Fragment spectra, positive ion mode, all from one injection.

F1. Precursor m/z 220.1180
**large, over 50%** 90.055 [C3H8NO2+]
**medium, 10 to 50%** 116.034 [C4H6NO3+ (piece *C(=O)NCCC(=O)O)], 124.076 [C7H10NO+ loss of C2H8O4], 184.097 [C9H14NO3+ loss of 2 H2O], 202.107 [C9H16NO4+ loss of H2O], 220.118 [C9H18NO5+ (precursor)]
**small, up to 10%** 57.070 [C4H9+], 59.050 [C3H7O+], 67.054 [C5H7+], 69.070 [C5H9+], 70.029 [C3H4NO+], 72.045 [C3H6NO+], 73.029 [C3H5O2+], 85.065 [C5H9O+], 86.096 [C5H12N+], 87.080 [C5H11O+], 91.058, 95.049 [C6H7O+], 98.024 [C4H4NO2+], 100.039 [C4H6NO2+], 103.075 [C5H11O2+ (piece *C(O)C(C)(C)CO)], 113.060 [C6H9O2+], 131.070 [C6H11O3+ (piece *C(=O)C(O)C(C)(C)CO)], 142.086 [C7H12NO2+ loss of C2H6O3], 146.081, 156.102 [C8H14NO2+ loss of CH2O2 + H2O], 160.096 [C7H14NO3+ (piece *CNC(=O)C(O)C(C)(C)CO)], 166.086 [C9H12NO2+ loss of 3 H2O], 174.112 [C8H16NO3+ loss of CH2O2], 185.099, 202.142, 203.111
Annotation?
[M+H]+ of pantothenic acid (C9H17NO5); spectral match. OCC(C)(C)C(O)C(=O)NCCC(=O)O. Eluted at 0.5 min.

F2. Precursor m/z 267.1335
**large, over 50%** 267.133 [C13H19N2O4+ (precursor)]
**medium, 10 to 50%** 84.081 [C5H10N+], 126.091 [C7H12NO+], 130.086 [C6H12NO2+], 136.062, 150.055 [C8H8NO2+], 197.055 [C8H9N2O4+ loss of C5H10], 208.059
**small, up to 10%** 55.055 [C4H7+], 60.045 [C2H6NO+], 67.055 [C5H7+], 70.065 [C4H8N+], 85.065 [C5H9O+], 86.060 [C4H8NO+], 86.096 [C5H12N+], 96.044 [C5H6NO+], 101.059 [C5H9O2+], 102.091 [C5H12NO+], 104.107 [C5H14NO+], 108.044 [C6H6NO+], 110.096 [C7H12N+], 149.071 [C8H9N2O+], 152.056, 154.086 [C8H12NO2+], 164.070 [C9H10NO2+], 167.081 [C8H11N2O2+], 168.064, 172.096 [C8H14NO3+ loss of C5H5NO], 172.952, 177.138 [C11H17N2+ loss of C2H2O4], 182.812, 225.124 [C11H17N2O3+ loss of C2H2O], 249.086, 249.124 [C13H17N2O3+ loss of H2O], 250.081, 251.066
Which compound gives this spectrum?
The ion is C13H19N2O4+. Another ion of the same compound would help confirm this. Estimated probability 0.95. Eluted at 0.4 min.

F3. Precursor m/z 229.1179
**large, over 50%** 229.118 [C10H17N2O4+ (precursor)]
**medium, 10 to 50%** 70.065 [C4H8N+], 182.118, 183.112 [C9H15N2O2+ loss of CH2O2], 211.107 [C10H15N2O3+ loss of H2O]
**small, up to 10%** 55.055 [C4H7+], 56.050 [C3H6N+], 72.081 [C4H10N+], 81.034 [C5H5O+], 82.065 [C5H8N+], 83.060 [C4H7N2+], 84.044 [C4H6NO+], 84.081 [C5H10N+], 86.096 [C5H12N+], 94.065 [C6H8N+], 99.044 [C5H7O2+], 100.076 [C5H10NO+], 101.059 [C5H9O2+], 102.055 [C4H8NO2+], 114.066, 116.071 [C5H10NO2+], 128.071 [C6H10NO2+], 132.077, 136.076 [C8H10NO+ loss of C2H7NO3], 142.086 [C7H12NO2+ loss of C3H5NO2], 142.122 [C8H16NO+ loss of C2HNO3], 154.086 [C8H12NO2+ loss of C2H5NO2], 164.107, 166.085 [C9H12NO2+ loss of CH5NO2], 175.086 [C10H11N2O+ loss of 3 H2O], 193.097 [C10H13N2O2+ loss of 2 H2O], 194.080, 211.142, 212.091, 212.127, 213.196
Annotation?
The ion is C10H17N2O4+. Estimated probability 0.99. Eluted at 0.4 min.

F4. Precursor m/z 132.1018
**large, over 50%** 86.096 [C5H12N+ loss of CH2O2], 90.055 [C3H8NO2+ loss of C3H6]
**small, up to 10%** 61.011, 69.070, 72.937, 87.026, 87.055, 87.100, 90.903, 90.948, 91.058, 113.964, 114.066, 115.050, 132.102 [C6H14NO2+ (precursor)]
What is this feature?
Likely formula C6H13NO2 ([M+H]+, ion C6H14NO2+). Likely class: Carboxylic acids and derivatives. Estimated probability 0.96. Eluted at 0.4 min.
Structure candidates for C6H13NO2 [M+H]+, most likely first: 2-(propan-2-ylamino)propanoic acid, CC(C)NC(C)C(=O)O (5%); Leucine, CC(C)CC(N)C(=O)O (5%); other (90%)

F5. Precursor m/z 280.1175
**large, over 50%** 84.081 [C5H10N+], 234.112 [C13H16NO3+ loss of CH2O2]
**medium, 10 to 50%** 91.054 [C7H7+], 120.081 [C8H10N+], 130.065 [C9H8N+], 131.058, 132.081 [C9H10N+], 143.118, 144.080 [C10H10N+], 156.081 [C11H10N+], 176.070 [C10H10NO2+], 198.091 [C13H12NO+ loss of CH6O4], 216.102 [C13H14NO2+ loss of CH2O2 + H2O], 235.108, 262.107 [C14H16NO4+ loss of H2O], 280.118 [C14H18NO5+ (precursor)]
**small, up to 10%** 56.050, 69.034, 85.029, 87.032, 87.044, 103.054 [C8H7+], 105.070, 108.045, 115.039, 131.049 [C9H7O+], 136.039, 156.102, 162.091, 170.096, 174.091, 221.019, 244.097 [C14H14NO3+ loss of 2 H2O], 252.122 [C13H18NO4+ loss of CO], 262.081, 263.110
Which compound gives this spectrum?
The ion is C14H18NO5+. Estimated probability 0.93. Eluted at 0.5 min.

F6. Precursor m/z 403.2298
**large, over 50%** 72.081 [C4H10N+], 403.230 [C16H31N6O6+ (precursor)]
**medium, 10 to 50%** 70.065 [C4H8N+], 116.071 [C5H10NO2+], 142.097 [C6H12N3O+], 158.092 [C6H12N3O2+], 175.119 [C6H15N4O2+], 211.108 [C10H15N2O3+], 257.160 [C11H21N4O3+]
**small, up to 10%** 54.916, 55.055, 60.045, 60.056, 63.062, 73.084, 84.081 [C5H10N+], 86.097, 102.055, 112.087 [C5H10N3+], 115.086 [C5H11N2O+], 129.102, 130.097, 141.103, 183.113 [C9H15N2O2+], 201.123, 385.221
Identity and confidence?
Likely formula C16H30N6O6 ([M+H]+, ion C16H31N6O6+). Likely class: Polypeptides. Estimated probability 0.99. Eluted at 0.4 min.

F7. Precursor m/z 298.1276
**large, over 50%** 120.081 [C8H10N+], 234.113 [C13H16NO3+ loss of CH2O2 + H2O], 262.107 [C14H16NO4+ loss of 2 H2O], 280.117 [C14H18NO5+ loss of H2O]
**medium, 10 to 50%** 55.055 [C4H7+], 70.065 [C4H8N+], 84.081 [C5H10N+], 131.058, 132.081 [C9H10N+], 179.118, 192.102 [C11H14NO2+], 208.058, 216.103 [C13H14NO2+ loss of CH6O4], 226.069, 252.121, 276.075, 298.125
**small, up to 10%** 53.950, 91.054 [C7H7+], 101.060 [C5H9O2+], 101.992, 131.048, 198.093, 210.113 [C11H16NO3+ loss of C3H4O3]
Which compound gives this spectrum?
Likely formula C14H19NO6 ([M+H]+, ion C14H20NO6+). Estimated probability 0.88. Eluted at 0.5 min.
Structure candidates for C14H19NO6 [M+H]+, most likely first: O=C(O)C(Cc1ccccc1)NCC(=O)C(O)C(O)CO (22%); O=C(O)C(Cc1ccccc1)NCC1(O)OCC(O)C1O (18%); O=CC(NC(Cc1ccccc1)C(=O)O)C(O)C(O)CO (in silico) (3%); other (57%)

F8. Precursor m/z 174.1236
**large, over 50%** 174.124 [C7H16N3O2+ (precursor)]
**medium, 10 to 50%** 57.045 [C2H5N2+], 70.065 [C4H8N+], 71.061 [C3H7N2+], 87.044 [C4H7O2+ loss of C3H9N3], 104.071 [C4H10NO2+ loss of C3H6N2]
**small, up to 10%** 56.965, 60.056, 72.081 [C4H10N+], 84.044 [C4H6NO+ loss of C3H10N2O], 84.081 [C5H10N+ loss of C2H6N2O2], 86.060 [C4H8NO+ loss of C3H8N2O], 86.096, 88.087 [C3H10N3+ loss of C4H6O2], 100.075 [C5H10NO+ loss of C2H6N2O], 101.060 [C5H9O2+ loss of C2H7N3], 112.075 [C6H10NO+ loss of CH6N2O], 114.055, 116.070 [C5H10NO2+ loss of C2H6N2], 118.086 [C5H12NO2+ loss of C2H4N2], 125.071 [C6H9N2O+ loss of CH7NO], 128.053, 128.071 [C6H10NO2+ loss of CH6N2], 128.107, 130.087, 130.097 [C5H12N3O+ loss of C2H4O], 132.958, 143.081 [C6H11N2O2+ loss of CH5N], 156.065, 156.102, 158.092 [C6H12N3O2+ loss of CH4]
Identity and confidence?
Likely formula C7H15N3O2 ([M+H]+, ion C7H16N3O2+). Estimated probability 0.93. Eluted at 0.4 min.
Structure candidates for C7H15N3O2 [M+H]+, most likely first: CN=C(NC)NCCCC(=O)O (in silico) (21%); other (79%)

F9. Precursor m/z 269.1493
**large, over 50%** 269.149 [C13H21N2O4+ (precursor)]
**medium, 10 to 50%** 69.045 [C3H5N2+], 101.060 [C5H9O2+], 169.097 [C8H13N2O2+]
**small, up to 10%** 55.055 [C4H7+], 59.049, 70.065, 82.065, 83.049 [C5H7O+], 83.060, 84.081 [C5H10N+], 130.087, 168.066, 170.101, 179.154, 207.113 [C11H15N2O2+ loss of C2H6O2], 209.129, 251.106
What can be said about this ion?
Tentative composition C13H21N2O4+. Another ion of the same compound would help confirm this. Estimated probability 0.83. Eluted at 0.6 min.

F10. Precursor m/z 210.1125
**large, over 50%** 101.060 [C5H9O2+], 110.060 [C6H8NO+], 210.112 [C11H16NO3+ (precursor)]
**medium, 10 to 50%** 55.055 [C4H7+], 83.049 [C5H7O+]
**small, up to 10%** 59.049 [C3H7O+], 70.065, 81.034, 84.081, 87.044, 102.063, 109.076, 111.063, 164.070, 164.107, 182.067, 182.082, 192.066, 192.102
Identity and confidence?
The ion is C11H16NO3+. Estimated probability 0.99. Eluted at 0.5 min.
Structure candidates for C11H15NO3 [M+H]+, most likely first: 5-(4-methyl-2-oxo-1-pyridinyl)pentanoic acid, Cc1ccn(CCCCC(=O)O)c(=O)c1 (6%); 5-(3-methyl-2-oxo-1-pyridinyl)pentanoic acid, Cc1cccn(CCCCC(=O)O)c1=O (4%); other (90%)

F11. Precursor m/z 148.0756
**large, over 50%** 130.065 [C9H8N+ loss of H2O], 148.076 [C9H10NO+ (precursor)]
**medium, 10 to 50%** 84.045 [C4H6NO+ loss of C5H4], 89.940, 106.065 [C7H8N+ loss of C2H2O], 107.950, 125.961, 130.966
**small, up to 10%** 55.018 [C3H3O+ loss of C6H7N], 71.929, 72.937, 78.997, 79.055, 84.081, 88.953, 90.948, 91.054, 97.008, 102.055, 103.054 [C8H7+ loss of CH3NO], 105.070, 107.049 [C7H7O+ loss of C2H3N], 117.098, 118.065, 119.049, 120.024, 120.081 [C8H10N+ loss of CO], 128.951, 130.008, 130.029, 130.086, 131.068
Identity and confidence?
The ion is C9H10NO+. Possibly formed in the source. Estimated probability 1.00. Eluted at 0.6 min.

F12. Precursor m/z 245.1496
**large, over 50%** 245.149 [C11H21N2O4+ (precursor)]
**medium, 10 to 50%** 100.076 [C5H10NO+], 101.060 [C5H9O2+], 118.086 [C5H12NO2+]
**small, up to 10%** 55.055 [C4H7+], 56.050 [C3H6N+], 70.065 [C4H8N+], 72.081, 82.065, 83.049, 84.081 [C5H10N+], 86.097 [C5H12N+], 110.060, 112.075, 114.055, 128.107, 130.086, 131.058, 142.032, 145.097 [C6H13N2O2+], 146.071, 175.120, 182.117 [C10H16NO2+ loss of CH5NO2], 200.128 [C10H18NO3+ loss of CH3NO], 218.140, 228.122
What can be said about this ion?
The ion is C11H21N2O4+. Likely class: Carboxylic acids and derivatives. Estimated probability 1.00. Eluted at 0.5 min.

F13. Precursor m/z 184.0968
**large, over 50%** 124.076 [C7H10NO+ loss of C2H4O2], 184.096 [C9H14NO3+ (precursor)]
**medium, 10 to 50%** 86.096 [C5H12N+ loss of C4H2O3], 95.049 [C6H7O+ loss of C3H7NO2], 142.086 [C7H12NO2+ loss of C2H2O], 166.086 [C9H12NO2+ loss of H2O]
**small, up to 10%** 55.018, 57.070, 67.055 [C5H7+], 69.070, 69.996, 73.028, 84.960, 85.065, 96.081, 100.076, 101.059, 112.076, 113.059 [C6H9O2+ loss of C3H5NO], 125.079, 131.070, 138.054, 138.091 [C8H12NO+ loss of CH2O2], 148.039, 156.102, 165.101, 166.050, 166.098
Which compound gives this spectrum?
The ion is C9H14NO3+. Estimated probability 1.00. Eluted at 0.6 min.

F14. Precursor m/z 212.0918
**large, over 50%** 101.060 [C5H9O2+], 112.039 [C5H6NO2+], 212.091 [C10H14NO4+ (precursor)]
**medium, 10 to 50%** 55.055 [C4H7+], 70.065 [C4H8N+], 83.049 [C5H7O+]
**small, up to 10%** 59.050, 81.034, 82.065, 84.081 [C5H10N+], 87.044 [C4H7O2+], 89.042, 108.044, 110.060, 111.055, 113.082, 116.070, 122.060, 124.075, 125.070, 126.055 [C6H8NO2+ loss of C4H6O2], 152.070 [C8H10NO2+ loss of C2H4O2], 165.114, 166.049, 166.085, 166.097, 167.081, 170.914, 188.924, 189.006, 193.097, 193.929, 194.080, 194.093, 195.075, 195.112
Best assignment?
The ion is C10H14NO4+. Estimated probability 0.99. Eluted at 0.5 min.

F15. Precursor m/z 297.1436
**large, over 50%** 192.102 [C11H14NO2+], 297.144 [C14H21N2O5+ (precursor)]
**medium, 10 to 50%** 210.113 [C11H16NO3+ loss of C3H5NO2]
**small, up to 10%** 55.055, 84.081 [C5H10N+], 86.097 [C5H12N+], 101.060, 107.061, 120.081, 126.055 [C6H8NO2+], 140.974, 164.070, 179.082 [C9H11N2O2+], 184.100, 194.118 [C11H16NO2+], 227.083, 234.112 [C13H16NO3+ loss of CH5NO2], 255.134 [C12H19N2O4+ loss of C2H2O], 262.106, 279.134 [C14H19N2O4+ loss of H2O], 280.117 [C14H18NO5+ loss of NH3]
Annotation?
Likely formula C14H20N2O5 ([M+H]+, ion C14H21N2O5+). Estimated probability 0.95. Eluted at 0.6 min.
Structure candidates for C14H20N2O5 [M+H]+, most likely first: CC(=O)NC(CCCCn1cc(O)c(=O)cc1C)C(=O)O (in silico) (7%); CC(=O)NC(CCCCn1ccc(=O)c(O)c1C)C(=O)O (in silico) (5%); CC(=O)NC(CCCCNCC(=O)c1ccco1)C(=O)O (in silico) (4%); other (84%)

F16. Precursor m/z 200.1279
**large, over 50%** 200.128 [C10H18NO3+ (precursor)]
**medium, 10 to 50%** 70.065 [C4H8N+], 72.081 [C4H10N+], 84.081 [C5H10N+], 98.096 [C6H12N+], 114.066, 128.107 [C7H14NO+ loss of C3H4O2]
**small, up to 10%** 55.055 [C4H7+], 58.066 [C3H8N+], 69.034 [C4H5O+], 74.097 [C4H12N+], 84.044 [C4H6NO+], 85.028 [C4H5O2+], 86.096 [C5H12N+], 87.044 [C4H7O2+], 98.060 [C5H8NO+], 100.076 [C5H10NO+], 108.044 [C6H6NO+ loss of C4H12O2], 110.060 [C6H8NO+ loss of C4H10O2], 126.055 [C6H8NO2+ loss of C4H10O], 126.091 [C7H12NO+ loss of C3H6O2], 129.102, 136.076 [C8H10NO+ loss of C2H8O2], 140.071 [C7H10NO2+ loss of C3H8O], 140.106 [C8H14NO+ loss of C2H4O2], 144.065 [C6H10NO3+ loss of C4H8], 152.070 [C8H10NO2+ loss of C2H8O], 154.086 [C8H12NO2+ loss of C2H6O], 154.097, 154.122 [C9H16NO+ loss of CH2O2], 155.081, 156.065 [C7H10NO3+ loss of C3H8], 181.096, 182.080, 182.094 [C10H14O3+•], 182.117 [C10H16NO2+ loss of H2O]
Best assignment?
The ion is C10H18NO3+. Estimated probability 0.99. Eluted at 0.4 min.

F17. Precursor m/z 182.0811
**large, over 50%** 136.076 [C8H10NO+ loss of CH2O2]
**medium, 10 to 50%** 87.044, 96.044, 119.049 [C8H7O+ loss of CH5NO2], 123.044 [C7H7O2+ loss of C2H5NO], 147.044 [C9H7O2+ loss of H2O + NH3], 165.055 [C9H9O3+ loss of NH3], 182.081 [C9H12NO3+ (precursor)]
**small, up to 10%** 91.054 [C7H7+ loss of C2H5NO3], 95.049 [C6H7O+ loss of C3H5NO2], 109.076, 110.060, 120.053, 121.065 [C8H9O+ loss of CH3NO2], 122.060, 124.048, 137.079, 154.049, 159.013, 164.070, 166.058
What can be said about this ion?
Putatively Tyrosine (C9H11NO3, [M+H]+): NC(Cc1ccc(O)cc1)C(=O)O. Eluted at 0.4 min.

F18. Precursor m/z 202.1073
**large, over 50%** 202.107 [C9H16NO4+ (precursor)]
**medium, 10 to 50%** 72.045 [C3H6NO+], 73.029 [C3H5O2+], 86.096 [C5H12N+], 95.049 [C6H7O+], 98.024 [C4H4NO2+], 100.039 [C4H6NO2+], 116.034 [C4H6NO3+ loss of C5H10O], 124.076 [C7H10NO+ loss of C2H6O3], 142.086 [C7H12NO2+ loss of C2H4O2], 156.138, 184.097 [C9H14NO3+ loss of H2O]
**small, up to 10%** 55.018 [C3H3O+], 57.070 [C4H9+], 67.055 [C5H7+], 69.070 [C5H9+], 70.029 [C3H4NO+], 70.065 [C4H8N+], 72.081, 84.081 [C5H10N+], 85.065 [C5H9O+], 87.080 [C5H11O+], 90.055 [C3H8NO2+], 100.075 [C5H10NO+], 103.075 [C5H11O2+ loss of C4H5NO2], 112.076, 113.059 [C6H9O2+ loss of C3H7NO2], 128.034, 130.086 [C6H12NO2+ loss of C3H4O2], 138.091 [C8H12NO+ loss of CH2O2 + H2O], 146.081 [C6H12NO3+ loss of C3H4O], 156.102 [C8H14NO2+ loss of CH2O2], 160.097 [C7H14NO3+ loss of C2H2O], 166.086 [C9H12NO2+ loss of 2 H2O], 174.112 [C8H16NO3+ loss of CO], 184.132
Which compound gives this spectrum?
The ion is C9H16NO4+. Estimated probability 1.00. Eluted at 0.5 min.

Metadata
Sample origin: Rattus
Acquired on: Q Exactive
Preparation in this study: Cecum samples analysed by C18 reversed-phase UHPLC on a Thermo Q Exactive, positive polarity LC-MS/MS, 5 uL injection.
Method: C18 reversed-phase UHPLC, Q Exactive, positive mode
Material: cecum
Data set: SEED - Rat Cecum
